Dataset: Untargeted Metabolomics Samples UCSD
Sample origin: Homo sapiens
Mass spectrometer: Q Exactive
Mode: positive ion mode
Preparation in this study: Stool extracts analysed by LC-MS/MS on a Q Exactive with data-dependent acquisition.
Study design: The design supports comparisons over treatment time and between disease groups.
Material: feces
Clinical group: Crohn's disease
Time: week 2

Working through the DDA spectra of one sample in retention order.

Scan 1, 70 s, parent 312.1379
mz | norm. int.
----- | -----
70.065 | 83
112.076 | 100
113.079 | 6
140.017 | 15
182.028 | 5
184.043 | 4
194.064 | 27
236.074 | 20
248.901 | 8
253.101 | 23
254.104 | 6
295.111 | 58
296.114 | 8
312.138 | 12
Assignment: Best ion formula, uncertain: C14H22N3O3S+.
Annotated peaks: m/z 70.065 C4H8N+; m/z 112.076 C6H10NO+; m/z 140.017 C6H6NOS+; m/z 182.028 C8H8NO2S+; m/z 184.043 C8H10NO2S+; m/z 194.064 C10H12NOS+; m/z 236.074 C12H14NO2S+; m/z 253.101 C12H17N2O2S+; m/z 295.111 C14H19N2O3S+; m/z 312.138 C14H22N3O3S+ precursor

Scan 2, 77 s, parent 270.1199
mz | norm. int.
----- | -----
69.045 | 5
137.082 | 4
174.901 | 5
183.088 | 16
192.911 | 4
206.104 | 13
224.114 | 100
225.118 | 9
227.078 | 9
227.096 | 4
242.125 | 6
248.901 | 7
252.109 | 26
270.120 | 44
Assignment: Likely formula C10H15N5O4 ([M+H]+, ion C10H16N5O4+). Class: Carboxylic acids and derivatives.
Annotated peaks: m/z 69.045 C3H5N2+; m/z 137.082 C6H9N4+; m/z 183.088 C7H11N4O2+; m/z 206.104 C9H12N5O+; m/z 224.114 C9H14N5O2+; m/z 227.078 C8H11N4O4+; m/z 242.125 C9H16N5O3+; m/z 252.109 C10H14N5O3+; m/z 270.120 C10H16N5O4+ precursor

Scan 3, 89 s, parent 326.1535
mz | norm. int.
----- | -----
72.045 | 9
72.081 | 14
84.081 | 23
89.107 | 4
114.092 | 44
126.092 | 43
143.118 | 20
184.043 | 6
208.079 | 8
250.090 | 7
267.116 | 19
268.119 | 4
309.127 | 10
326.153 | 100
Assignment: Likely formula C15H23N3O3S ([M+H]+, ion C15H24N3O3S+).
Annotated peaks: m/z 72.045 C3H6NO+; m/z 72.081 C4H10N+; m/z 84.081 C5H10N+; m/z 89.107 C4H13N2+; m/z 114.092 C6H12NO+; m/z 126.092 C7H12NO+; m/z 143.118 C7H15N2O+; m/z 184.043 C8H10NO2S+; m/z 208.079 C11H14NOS+; m/z 250.090 C13H16NO2S+; m/z 267.116 C13H19N2O2S+; m/z 309.127 C15H21N2O3S+; m/z 326.153 C15H24N3O3S+ precursor
